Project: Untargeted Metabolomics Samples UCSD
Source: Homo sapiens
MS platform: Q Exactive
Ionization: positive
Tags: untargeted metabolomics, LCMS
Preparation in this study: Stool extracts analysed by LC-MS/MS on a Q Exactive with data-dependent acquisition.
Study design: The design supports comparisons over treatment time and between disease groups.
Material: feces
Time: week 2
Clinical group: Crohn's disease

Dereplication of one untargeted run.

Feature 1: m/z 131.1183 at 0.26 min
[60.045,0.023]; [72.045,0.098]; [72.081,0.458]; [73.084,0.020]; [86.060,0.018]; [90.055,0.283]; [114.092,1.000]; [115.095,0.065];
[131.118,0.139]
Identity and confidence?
Level 2: N-acetylputrescine | C6H14N2O | [M+H]+ | CC(=O)NCCCCN Isomers are not excluded.
Fragment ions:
60.045 C2H6NO+ (loss of C4H9N)
72.045 C3H6NO+ (loss of C3H9N)
72.081 C4H10N+ from *CCCCN
114.092 C6H12NO+ (loss of NH3)
131.118 C6H15N2O+ (precursor)

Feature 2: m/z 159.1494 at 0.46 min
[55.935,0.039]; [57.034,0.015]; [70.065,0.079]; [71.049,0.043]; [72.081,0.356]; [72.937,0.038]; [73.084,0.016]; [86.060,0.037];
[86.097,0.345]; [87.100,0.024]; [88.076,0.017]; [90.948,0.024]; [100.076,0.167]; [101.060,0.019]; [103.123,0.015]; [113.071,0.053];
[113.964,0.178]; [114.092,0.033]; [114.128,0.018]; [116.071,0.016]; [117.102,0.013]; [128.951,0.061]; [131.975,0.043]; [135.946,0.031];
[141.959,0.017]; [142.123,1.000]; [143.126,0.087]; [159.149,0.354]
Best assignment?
Ion C8H19N2O+, likely [M+H]+ of C8H18N2O; structure open.
Structure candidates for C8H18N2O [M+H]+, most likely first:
CCC=C(O)NCCCCN (in silico), p=0.12
something else, p=0.88
Fragment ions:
70.065 C4H8N+ (loss of C4H11NO)
71.049 C4H7O+ (loss of C4H12N2)
72.081 C4H10N+ (loss of C4H9NO)
86.097 C5H12N+ (loss of C3H7NO)
100.076 C5H10NO+ (loss of C3H9N)
142.123 C8H16NO+ (loss of NH3)
159.149 C8H19N2O+ (precursor)

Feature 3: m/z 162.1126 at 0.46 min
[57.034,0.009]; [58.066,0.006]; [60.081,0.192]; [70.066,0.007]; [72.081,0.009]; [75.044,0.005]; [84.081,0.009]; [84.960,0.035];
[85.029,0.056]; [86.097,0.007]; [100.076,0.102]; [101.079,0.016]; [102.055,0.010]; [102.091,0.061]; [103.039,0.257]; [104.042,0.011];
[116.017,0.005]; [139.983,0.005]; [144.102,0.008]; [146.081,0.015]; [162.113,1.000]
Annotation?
Composition C7H16NO3+; not identified further.
Fragment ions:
60.081 C3H10N+
85.029 C4H5O2+ (loss of C3H11NO)
100.076 C5H10NO+ (loss of C2H6O2)
102.091 C5H12NO+ (loss of C2H4O2)
103.039 C4H7O3+ (loss of C3H9N)
146.081 C6H12NO3+ (loss of CH4)
162.113 C7H16NO3+ (precursor)

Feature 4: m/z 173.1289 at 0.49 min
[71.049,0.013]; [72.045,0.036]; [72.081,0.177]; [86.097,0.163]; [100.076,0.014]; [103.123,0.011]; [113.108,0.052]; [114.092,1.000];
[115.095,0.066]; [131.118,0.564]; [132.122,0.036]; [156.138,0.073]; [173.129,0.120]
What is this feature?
Composition C8H17N2O2+; not identified further. Possibly formed in the source.
Fragment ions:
72.081 C4H10N+
86.097 C5H12N+ (loss of C3H5NO2)
113.108 C6H13N2+ (loss of C2H4O2)
114.092 C6H12NO+ (loss of C2H5NO)
131.118 C6H15N2O+ (loss of C2H2O)
173.129 C8H17N2O2+ (precursor)

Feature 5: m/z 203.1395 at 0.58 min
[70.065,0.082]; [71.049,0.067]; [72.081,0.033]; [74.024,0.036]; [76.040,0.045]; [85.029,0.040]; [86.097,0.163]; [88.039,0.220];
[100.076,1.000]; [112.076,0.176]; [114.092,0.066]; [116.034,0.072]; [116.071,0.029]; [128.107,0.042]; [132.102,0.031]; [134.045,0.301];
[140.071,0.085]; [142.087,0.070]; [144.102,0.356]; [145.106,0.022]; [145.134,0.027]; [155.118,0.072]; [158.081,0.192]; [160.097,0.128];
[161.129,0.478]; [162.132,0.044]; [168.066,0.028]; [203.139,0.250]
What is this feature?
Composition C9H19N2O3+; not identified further.
Fragment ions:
70.065 C4H8N+
71.049 C4H7O+
76.040 C2H6NO2+
86.097 C5H12N+
88.039 C3H6NO2+
100.076 C5H10NO+
112.076 C6H10NO+ (loss of C3H9NO2)
114.092 C6H12NO+ (loss of C3H7NO2)
116.034 C4H6NO3+ (loss of C5H13N)
128.107 C7H14NO+ (loss of C2H5NO2)
140.071 C7H10NO2+ (loss of C2H9NO)
142.087 C7H12NO2+ (loss of C2H7NO)
144.102 C7H14NO2+ (loss of C2H5NO)
155.118 C8H15N2O+ (loss of CH4O2)
158.081 C7H12NO3+ (loss of C2H7N)
160.097 C7H14NO3+ (loss of C2H5N)
161.129 C7H17N2O2+ (loss of C2H2O)
203.139 C9H19N2O3+ (precursor)

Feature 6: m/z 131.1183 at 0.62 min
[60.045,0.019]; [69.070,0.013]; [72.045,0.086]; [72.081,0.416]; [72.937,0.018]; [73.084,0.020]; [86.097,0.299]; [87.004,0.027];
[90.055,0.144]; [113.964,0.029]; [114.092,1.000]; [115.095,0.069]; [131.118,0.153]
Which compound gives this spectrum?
Composition C6H15N2O+; not identified further.
Fragment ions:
72.045 C3H6NO+ (loss of C3H9N)
72.081 C4H10N+ (loss of C2H5NO)
86.097 C5H12N+ (loss of CH3NO)
114.092 C6H12NO+ (loss of NH3)
131.118 C6H15N2O+ (precursor)

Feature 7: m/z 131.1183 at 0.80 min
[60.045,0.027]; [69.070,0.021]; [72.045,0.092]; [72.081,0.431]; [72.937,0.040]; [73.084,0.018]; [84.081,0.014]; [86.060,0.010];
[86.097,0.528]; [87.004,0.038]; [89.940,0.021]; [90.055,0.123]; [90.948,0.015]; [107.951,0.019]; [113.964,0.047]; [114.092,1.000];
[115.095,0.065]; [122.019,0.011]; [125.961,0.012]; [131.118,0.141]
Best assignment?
[M+H]+, C6H14N2O, CC(=O)NCCCCN, N-acetylputrescine [level 2].
Fragment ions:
60.045 C2H6NO+ (loss of C4H9N)
72.045 C3H6NO+ (loss of C3H9N)
72.081 C4H10N+ from *CCCCN
84.081 C5H10N+ (loss of CH5NO)
86.097 C5H12N+ (loss of CH3NO)
114.092 C6H12NO+ (loss of NH3)
131.118 C6H15N2O+ (precursor)

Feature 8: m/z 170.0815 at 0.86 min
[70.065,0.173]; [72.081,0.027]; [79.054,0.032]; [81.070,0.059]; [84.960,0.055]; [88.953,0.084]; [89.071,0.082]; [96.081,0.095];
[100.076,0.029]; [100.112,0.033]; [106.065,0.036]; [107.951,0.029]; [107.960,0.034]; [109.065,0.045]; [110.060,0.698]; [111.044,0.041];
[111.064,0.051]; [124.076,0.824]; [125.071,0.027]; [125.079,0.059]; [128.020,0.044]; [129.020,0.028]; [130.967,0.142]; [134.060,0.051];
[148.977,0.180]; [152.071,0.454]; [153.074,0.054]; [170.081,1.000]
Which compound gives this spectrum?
Composition C8H12NO3+; not identified further. Possibly formed in the source.
Fragment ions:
70.065 C4H8N+
81.070 C6H9+ (loss of C2H3NO3)
96.081 C6H10N+ (loss of C2H2O3)
106.065 C7H8N+ (loss of CH2O2 + H2O)
109.065 C7H9O+ (loss of CH3NO2)
110.060 C6H8NO+ (loss of C2H4O2)
111.044 C6H7O2+ (loss of C2H5NO)
124.076 C7H10NO+ (loss of CH2O2)
134.060 C8H8NO+ (loss of 2 H2O)
152.071 C8H10NO2+ (loss of H2O)
170.081 C8H12NO3+ (precursor)

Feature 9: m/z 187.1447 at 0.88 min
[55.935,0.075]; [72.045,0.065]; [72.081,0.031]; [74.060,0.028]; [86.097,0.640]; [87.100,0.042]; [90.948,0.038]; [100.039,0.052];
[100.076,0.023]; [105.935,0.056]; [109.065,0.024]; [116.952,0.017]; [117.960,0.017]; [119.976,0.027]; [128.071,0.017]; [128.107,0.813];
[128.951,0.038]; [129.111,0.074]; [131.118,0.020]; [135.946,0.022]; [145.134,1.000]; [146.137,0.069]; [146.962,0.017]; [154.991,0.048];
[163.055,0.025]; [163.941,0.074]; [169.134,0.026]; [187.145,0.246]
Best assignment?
[M+H]+, C9H18N2O2, CC(=O)NCCCCCNC(C)=O, N-(5-acetamidopentyl)acetamide [level 2].
Fragment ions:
72.045 C3H6NO+
86.097 C5H12N+
128.107 C7H14NO+ from *CCCCCNC(C)=O
131.118 C6H15N2O+ (loss of C3H4O)
145.134 C7H17N2O+ (loss of C2H2O)
169.134 C9H17N2O+ (loss of H2O)
187.145 C9H19N2O2+ (precursor)

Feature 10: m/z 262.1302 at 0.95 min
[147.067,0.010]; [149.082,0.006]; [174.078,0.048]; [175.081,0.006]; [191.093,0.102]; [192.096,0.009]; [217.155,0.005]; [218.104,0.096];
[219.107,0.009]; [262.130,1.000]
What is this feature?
Tentative composition C12H16N5O2+.
Fragment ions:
147.067 C7H7N4+
149.082 C7H9N4+
174.078 C8H8N5+ (loss of C4H8O2)
191.093 C9H11N4O+ (loss of C3H5NO)
218.104 C10H12N5O+ (loss of C2H4O)
262.130 C12H16N5O2+ (precursor)

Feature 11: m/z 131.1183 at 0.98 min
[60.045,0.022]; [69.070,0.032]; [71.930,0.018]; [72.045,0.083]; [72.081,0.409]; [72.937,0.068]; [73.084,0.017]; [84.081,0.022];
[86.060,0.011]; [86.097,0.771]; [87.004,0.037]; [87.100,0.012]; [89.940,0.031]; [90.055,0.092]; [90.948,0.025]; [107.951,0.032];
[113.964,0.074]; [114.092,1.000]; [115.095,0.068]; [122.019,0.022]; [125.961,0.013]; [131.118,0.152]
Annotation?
Composition C6H15N2O+; not identified further.
Structure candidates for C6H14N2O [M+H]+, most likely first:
N-acetylputrescine, CC(=O)NCCCCN, p=0.18
N-(5-aminopentyl)formamide, NCCCCCNC=O, p=0.04
something else, p=0.78
Fragment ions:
72.045 C3H6NO+ (loss of C3H9N)
72.081 C4H10N+ (loss of C2H5NO)
86.097 C5H12N+ (loss of CH3NO)
114.092 C6H12NO+ (loss of NH3)
131.118 C6H15N2O+ (precursor)

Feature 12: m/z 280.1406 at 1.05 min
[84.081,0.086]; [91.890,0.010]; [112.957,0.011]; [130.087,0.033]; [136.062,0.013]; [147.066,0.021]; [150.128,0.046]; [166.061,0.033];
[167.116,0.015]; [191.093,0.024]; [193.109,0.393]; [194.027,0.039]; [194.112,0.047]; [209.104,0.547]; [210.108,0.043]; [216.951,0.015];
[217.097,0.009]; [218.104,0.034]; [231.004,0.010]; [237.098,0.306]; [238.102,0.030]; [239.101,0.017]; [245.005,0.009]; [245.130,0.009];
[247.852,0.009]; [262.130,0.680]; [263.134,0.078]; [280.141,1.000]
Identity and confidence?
Tentative composition C12H18N5O3+.
Fragment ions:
84.081 C5H10N+
130.087 C6H12NO2+
150.128 C10H16N+
166.061 C7H8N3O2+
193.109 C9H13N4O+ (loss of C3H5NO2)
209.104 C9H13N4O2+ (loss of C3H5NO)
218.104 C10H12N5O+ (loss of C2H6O2)
237.098 C10H13N4O3+ (loss of C2H5N)
262.130 C12H16N5O2+ (loss of H2O)
280.141 C12H18N5O3+ (precursor)

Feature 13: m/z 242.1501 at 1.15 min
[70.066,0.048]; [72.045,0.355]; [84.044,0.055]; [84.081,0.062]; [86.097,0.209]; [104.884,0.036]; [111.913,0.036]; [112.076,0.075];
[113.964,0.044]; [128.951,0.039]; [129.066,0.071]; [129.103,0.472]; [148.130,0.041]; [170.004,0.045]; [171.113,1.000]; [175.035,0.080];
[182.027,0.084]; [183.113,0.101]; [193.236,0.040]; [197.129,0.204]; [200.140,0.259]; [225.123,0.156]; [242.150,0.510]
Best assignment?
Tentative composition C11H20N3O3+.
Fragment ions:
70.066 C4H8N+
72.045 C3H6NO+
84.044 C4H6NO+
84.081 C5H10N+
86.097 C5H12N+
112.076 C6H10NO+
129.066 C5H9N2O2+
129.103 C6H13N2O+
171.113 C8H15N2O2+ (loss of C3H5NO)
183.113 C9H15N2O2+ (loss of C2H5NO)
197.129 C10H17N2O2+ (loss of CH3NO)
200.140 C9H18N3O2+ (loss of C2H2O)
225.123 C11H17N2O3+ (loss of NH3)
242.150 C11H20N3O3+ (precursor)

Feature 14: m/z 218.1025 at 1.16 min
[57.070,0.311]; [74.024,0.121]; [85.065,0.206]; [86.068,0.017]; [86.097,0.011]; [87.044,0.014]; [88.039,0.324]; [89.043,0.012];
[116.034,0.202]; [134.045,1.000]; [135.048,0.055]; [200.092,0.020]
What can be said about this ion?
Ion C9H16NO5+, likely [M+H]+ of C9H15NO5; structure open.
Structure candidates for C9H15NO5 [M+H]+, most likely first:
2-(pentanoylamino)butanedioic acid, CCCCC(=O)NC(CC(=O)O)C(=O)O (in silico), p=0.23
something else, p=0.77
Fragment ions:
57.070 C4H9+
74.024 C2H4NO2+
85.065 C5H9O+
88.039 C3H6NO2+
116.034 C4H6NO3+
134.045 C4H8NO4+ (loss of C5H8O)

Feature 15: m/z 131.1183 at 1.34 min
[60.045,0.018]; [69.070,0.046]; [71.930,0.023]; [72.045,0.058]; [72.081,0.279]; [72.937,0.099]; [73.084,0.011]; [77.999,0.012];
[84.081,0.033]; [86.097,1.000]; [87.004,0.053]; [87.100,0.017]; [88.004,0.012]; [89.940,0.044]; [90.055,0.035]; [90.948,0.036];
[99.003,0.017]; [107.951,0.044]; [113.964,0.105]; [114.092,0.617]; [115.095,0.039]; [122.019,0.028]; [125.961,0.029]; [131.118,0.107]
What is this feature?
Composition C6H15N2O+; not identified further.
Structure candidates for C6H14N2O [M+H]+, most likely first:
N-acetylputrescine, CC(=O)NCCCCN, p=0.18
N-(5-aminopentyl)formamide, NCCCCCNC=O, p=0.04
something else, p=0.78
Fragment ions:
69.070 C5H9+ (loss of CH6N2O)
72.045 C3H6NO+ (loss of C3H9N)
72.081 C4H10N+ (loss of C2H5NO)
86.097 C5H12N+ (loss of CH3NO)
114.092 C6H12NO+ (loss of NH3)
131.118 C6H15N2O+ (precursor)

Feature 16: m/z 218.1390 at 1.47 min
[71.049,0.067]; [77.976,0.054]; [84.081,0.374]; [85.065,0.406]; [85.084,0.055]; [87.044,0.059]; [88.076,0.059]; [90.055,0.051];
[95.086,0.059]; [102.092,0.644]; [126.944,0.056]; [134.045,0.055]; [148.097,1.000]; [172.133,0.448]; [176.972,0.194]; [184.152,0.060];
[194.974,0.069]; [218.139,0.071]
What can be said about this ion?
Composition C10H20NO4+; not identified further. Class: Carboxylic acids and derivatives.
Fragment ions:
71.049 C4H7O+
84.081 C5H10N+
85.065 C5H9O+
87.044 C4H7O2+
88.076 C4H10NO+
90.055 C3H8NO2+
95.086 C7H11+
102.092 C5H12NO+
134.045 C4H8NO4+ (loss of C6H12)
148.097 C6H14NO3+ (loss of C4H6O)
172.133 C9H18NO2+ (loss of CH2O2)
218.139 C10H20NO4+ (precursor)

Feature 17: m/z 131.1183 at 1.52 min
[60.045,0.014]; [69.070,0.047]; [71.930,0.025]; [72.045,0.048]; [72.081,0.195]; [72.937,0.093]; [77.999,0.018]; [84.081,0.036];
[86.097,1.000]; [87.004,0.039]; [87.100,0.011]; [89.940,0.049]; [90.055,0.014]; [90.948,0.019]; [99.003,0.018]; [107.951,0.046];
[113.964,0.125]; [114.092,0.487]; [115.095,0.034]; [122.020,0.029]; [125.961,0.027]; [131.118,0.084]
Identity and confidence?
Composition C6H15N2O+; not identified further.
Structure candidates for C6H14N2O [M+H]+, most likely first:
N-acetylputrescine, CC(=O)NCCCCN, p=0.18
N-(5-aminopentyl)formamide, NCCCCCNC=O, p=0.04
something else, p=0.78
Fragment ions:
69.070 C5H9+ (loss of CH6N2O)
72.045 C3H6NO+ (loss of C3H9N)
72.081 C4H10N+ (loss of C2H5NO)
86.097 C5H12N+ (loss of CH3NO)
114.092 C6H12NO+ (loss of NH3)
131.118 C6H15N2O+ (precursor)

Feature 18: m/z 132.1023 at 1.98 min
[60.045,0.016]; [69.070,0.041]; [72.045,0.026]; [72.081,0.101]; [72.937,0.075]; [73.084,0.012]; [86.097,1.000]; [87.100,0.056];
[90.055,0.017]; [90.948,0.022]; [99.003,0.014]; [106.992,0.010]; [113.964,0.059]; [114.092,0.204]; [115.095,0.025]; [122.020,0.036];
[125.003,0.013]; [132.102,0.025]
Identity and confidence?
Ion C6H14NO2+, likely [M+H]+ of C6H13NO2; structure open.
Structure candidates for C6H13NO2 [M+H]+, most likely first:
Leucine, CC(C)CC(N)C(=O)O, p=0.29
Isoleucine, CCC(C)C(N)C(=O)O, p=0.12
Norleucine, CCCCC(N)C(=O)O, p=0.05
something else, p=0.54
Fragment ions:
69.070 C5H9+ (loss of CH5NO2)
72.081 C4H10N+ (loss of C2H4O2)
86.097 C5H12N+ (loss of CH2O2)
114.092 C6H12NO+ (loss of H2O)
132.102 C6H14NO2+ (precursor)

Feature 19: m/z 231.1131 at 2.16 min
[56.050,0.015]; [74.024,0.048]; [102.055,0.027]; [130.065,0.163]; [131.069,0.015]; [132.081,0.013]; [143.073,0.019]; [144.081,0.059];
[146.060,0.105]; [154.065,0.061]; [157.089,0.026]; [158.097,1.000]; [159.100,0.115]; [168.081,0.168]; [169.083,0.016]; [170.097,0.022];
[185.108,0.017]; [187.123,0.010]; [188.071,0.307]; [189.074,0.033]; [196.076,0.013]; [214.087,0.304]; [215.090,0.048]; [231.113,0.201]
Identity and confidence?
Putatively Tetrahydroharman-3-carboxylic acid (C13H14N2O2, [M+H]+): CC1NC(C(=O)O)Cc2c1[nH]c1ccccc21.
Fragment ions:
56.050 C3H6N+
74.024 C2H4NO2+
102.055 C4H8NO2+
130.065 C9H8N+ indolylmethyl (quinolinium)
132.081 C9H10N+ (loss of C4H5NO2)
144.081 C10H10N+ (loss of C3H5NO2)
146.060 C9H8NO+ (loss of C4H7NO)
154.065 C11H8N+ (loss of C2H7NO2)
158.097 C11H12N+ (loss of C2H3NO2)
168.081 C12H10N+ (loss of CH5NO2)
170.097 C12H12N+ (loss of CH3NO2)
185.108 C12H13N2+ (loss of CH2O2)
187.123 C12H15N2+ (loss of CO2)
188.071 C11H10NO2+ (loss of C2H5N)
196.076 C13H10NO+ (loss of H2O + NH3)
214.087 C13H12NO2+ (loss of NH3)
231.113 C13H15N2O2+ (precursor)

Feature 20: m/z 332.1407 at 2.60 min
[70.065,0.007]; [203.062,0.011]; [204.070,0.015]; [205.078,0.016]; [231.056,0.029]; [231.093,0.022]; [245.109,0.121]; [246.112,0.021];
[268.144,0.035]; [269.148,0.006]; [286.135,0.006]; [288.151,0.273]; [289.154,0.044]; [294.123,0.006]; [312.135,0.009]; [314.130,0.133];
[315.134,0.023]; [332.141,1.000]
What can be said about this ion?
Ion C17H19FN3O3+, likely [M+H]+ of C17H18FN3O3; structure open.
Fragment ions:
203.062 C11H8FN2O+
205.078 C11H10FN2O+
231.056 C12H8FN2O2+
268.144 C16H18N3O+ (loss of CHFO2)
288.151 C16H19FN3O+ (loss of CO2)
314.130 C17H17FN3O2+ (loss of H2O)
332.141 C17H19FN3O3+ (precursor)

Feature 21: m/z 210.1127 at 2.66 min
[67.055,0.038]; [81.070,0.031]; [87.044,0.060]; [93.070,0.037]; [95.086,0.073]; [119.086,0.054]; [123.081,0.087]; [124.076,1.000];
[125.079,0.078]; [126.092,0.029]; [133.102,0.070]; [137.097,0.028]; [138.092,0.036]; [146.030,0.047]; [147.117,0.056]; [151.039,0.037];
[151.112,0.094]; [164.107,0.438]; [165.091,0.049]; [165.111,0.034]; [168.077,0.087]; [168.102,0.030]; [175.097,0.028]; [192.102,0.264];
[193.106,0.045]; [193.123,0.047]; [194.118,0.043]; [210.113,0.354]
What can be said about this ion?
Composition C11H16NO3+; not identified further.
Fragment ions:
87.044 C4H7O2+
95.086 C7H11+
119.086 C9H11+ (loss of C2H5NO3)
123.081 C8H11O+ (loss of C3H5NO2)
124.076 C7H10NO+ (loss of C4H6O2)
133.102 C10H13+ (loss of CH3NO3)
151.112 C10H15O+ (loss of CHNO2)
164.107 C10H14NO+ (loss of CH2O2)
165.091 C10H13O2+ (loss of CH3NO)
192.102 C11H14NO2+ (loss of H2O)
210.113 C11H16NO3+ (precursor)

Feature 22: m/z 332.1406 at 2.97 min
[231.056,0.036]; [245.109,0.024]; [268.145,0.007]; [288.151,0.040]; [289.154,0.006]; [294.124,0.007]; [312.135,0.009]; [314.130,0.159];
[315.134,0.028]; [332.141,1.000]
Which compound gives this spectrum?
Composition C17H19FN3O3+; not identified further.
Fragment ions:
231.056 C12H8FN2O2+
288.151 C16H19FN3O+ (loss of CO2)
294.124 C17H16N3O2+ (loss of H3FO)
312.135 C17H18N3O3+ (loss of HF)
314.130 C17H17FN3O2+ (loss of H2O)
332.141 C17H19FN3O3+ (precursor)
